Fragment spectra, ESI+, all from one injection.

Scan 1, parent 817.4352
Other peaks: 191.1807, 201.1630 [C15H21+], 203.0527 [C6H12NaO6+], 203.1805, 205.1962, 247.1685, 261.1829, 362.0788, 363.0821, 379.0886, 413.0608, 439.3552, 440.3588. Main peaks: 361.0740, 817.4350 [C42H66NaO14+ (precursor)].
Annotation?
Tentative: Olean-12-en-28-oic acid, 3-[(3-O-beta-D-glucopyranosyl-beta-D-glucopyranuronosyl)oxy]-, (3beta)- (C42H66O14, [M+Na]+), OC1C(OC2CCC3(C)C(CCC4(C)C3CC=C3C5CC(C)(C)CCC5(C(=O)O)CCC34C)C2(C)C)OC(C(=O)O)C(O)C1OC1OC(CO)C(O)C(O)C1O, or a close isomer. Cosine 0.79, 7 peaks. Eluted at 6.3 min.

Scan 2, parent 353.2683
Other peaks: 67.0536 [C5H7+], 79.0533 [C6H7+], 83.0859 [C6H11+], 91.0544 [C7H7+], 105.0681, 117.0692 [C9H9+], 119.0860 [C9H11+], 123.1171 [C9H15+], 132.0903, 136.1210, 137.1286, 145.1018, 147.1138, 159.1148, 161.1309 [C12H17+], 163.1476 [C12H19+], 174.1358, 177.1628 [C13H21+], 187.1470 [C14H19+], 201.1600, 243.2118, 244.2169, 262.2251, 353.2691 [C21H37O4+ (precursor)]. Main peaks: 81.0697 [C6H9+], 93.0689 [C7H9+], 95.0851 [C7H11+], 107.0838, 109.1001 [C8H13+], 121.1000 [C9H13+], 131.0848 [C10H11+], 133.0997 [C10H13+], 135.1163 [C10H15+], 149.1313 [C11H17+], 173.1317 [C13H17+], 261.2199 [C18H29O+].
Best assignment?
C21H37O4+; most likely C21H36O4 as [M+H]+. No structure assigned. Eluted at 6.9 min.

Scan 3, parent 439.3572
Other peaks: 95.0843 [C7H11+], 109.1010 [C8H13+], 119.0829, 133.1014 [C10H13+], 137.1292, 147.1165 [C11H15+], 161.1315 [C12H17+], 163.1485, 170.9946, 190.1666, 204.1831, 213.0074, 231.0148, 247.1682 [C16H23O2+], 261.0299, 293.0174, 393.3460, 439.3600 [C30H47O2+ (precursor)]. Main peaks: 107.0854 [C8H11+], 121.1002 [C9H13+], 123.1166 [C9H15+], 135.1161 [C10H15+], 149.1320 [C11H17+], 158.9960, 175.1483 [C13H19+], 177.0069, 189.0081, 189.1630 [C14H21+], 191.1788 [C14H23+], 201.1628 [C15H21+], 203.1779 [C15H23+], 205.1949 [C15H25+], 215.1815, 279.0378, 337.0457, 413.0618.
What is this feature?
Ion formula C30H47O2+; adduct and structure open. Likely class: Prenol lipids. Eluted at 6.2 min.

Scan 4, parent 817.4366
Other peaks: 109.0996, 137.1318 [C10H17+], 185.0406 [C6H10NaO5+], 189.1614, 191.1782 [C14H23+], 192.1784, 199.0204 [C6H8NaO6+], 201.1677, 203.1771, 205.1963, 217.0307 [C6H10NaO7+], 235.1721, 247.1687 [C16H23O2+], 249.1857, 261.1835, 262.1838, 355.2633, 393.3593, 439.3552, 440.3560, 441.3690, 479.3506 [C32H47O3+], 623.3956, 624.3970, 641.2944, 641.4003 [C36H58NaO8+], 642.4086, 643.4131, 655.3828, 713.3566, 731.3564. Main peaks: 817.4344 [C42H66NaO14+ (precursor)].
What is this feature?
C42H66O14, [M+Na]+: Wedelin or an isomer (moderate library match). OCC1OC(OC(=O)C23CCC(C)(C)CC2C2=CCC4C5(C)CCC(OC6OC(C(=O)O)C(O)C(O)C6O)C(C)(C)C5CCC4(C)C2(C)CC3)C(O)C(O)C1O. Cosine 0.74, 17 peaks. Eluted at 5.5 min.

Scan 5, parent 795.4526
Other peaks: 91.0381 [C3H7O3+], 123.1159 [C9H15+], 127.0386 [C6H7O3+], 135.1165 [C10H15+], 137.1326 [C10H17+], 142.0214, 145.0482 [C6H9O4+], 149.1316 [C11H17+], 159.0288 [C6H7O5+], 164.0627, 177.0389 [C6H9O6+], 177.1632 [C13H21+], 189.1633 [C14H21+], 192.1826, 201.1635 [C15H21+], 203.1788 [C15H23+], 204.1829, 206.1975, 217.1936 [C16H25+], 235.1691 [C15H23O2+], 248.1718, 249.1846 [C16H25O2+], 261.1849 [C17H25O2+], 289.2164 [C19H29O2+], 321.0813 [C12H17O10+], 339.0910 [C12H19O11+], 393.3524, 394.3544, 441.3653. Main peaks: 141.0177 [C6H5O4+], 163.0596 [C6H11O5+], 191.1788 [C14H23+], 205.1949 [C15H25+], 247.1685 [C16H23O2+], 439.3570 [C30H47O2+], 440.3608.
Best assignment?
[M+H]+ of C42H66O14: Zingibroside R1, CC1(C)CCC2(C(=O)O)CCC3(C)C(=CCC4C5(C)CCC(OC6OC(C(=O)O)C(O)C(O)C6OC6OC(CO)C(O)C(O)C6O)C(C)(C)C5CCC43C)C2C1, or an isomer much like it. Likely class: Prenol lipids. Eluted at 6.2 min.
Ranked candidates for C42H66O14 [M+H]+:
  Zingibroside R1, CC1(C)CCC2(C(=O)O)CCC3(C)C(=CCC4C5(C)CCC(OC6OC(C(=O)O)C(O)C(O)C6OC6OC(CO)C(O)C(O)C6O)C(C)(C)C5CCC43C)C2C1 18%
  CC1(C)CCC2(C(=O)O)CCC3(C)C(=CCC4C5(C)CCC(OC6OC(C(=O)O)C(O)C(OC7OC(CO)C(O)C(O)C7O)C6O)C(C)(C)C5CCC43C)C2C1 10%
  Calendulaglycoside E, CC1(C)CCC2(C(=O)O)CCC3(C)C(=CCC4C5(C)CCC(OC6OC(C(=O)O)C(OC7OC(CO)C(O)C(O)C7O)C(O)C6O)C(C)(C)C5CCC43C)C2C1 8%
  CC1CCC2(C(=O)OC3OC(CO)C(O)C(O)C3O)CCC3(C)C(=CCC4C5(C)CCC(OC6OC(C(=O)O)C(O)C(O)C6O)C(C)(C)C5CCC43C)C2C1C 6%
  something else 58%

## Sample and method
Source given for the study: food fermentation metagenome
MS platform: maXis
Sample metadata: method: C18 RP-UHPLC, positive mode, maXis Impact; extract: ethanol
Dataset: GFOP - Food - Plate6 chocolate tea egg
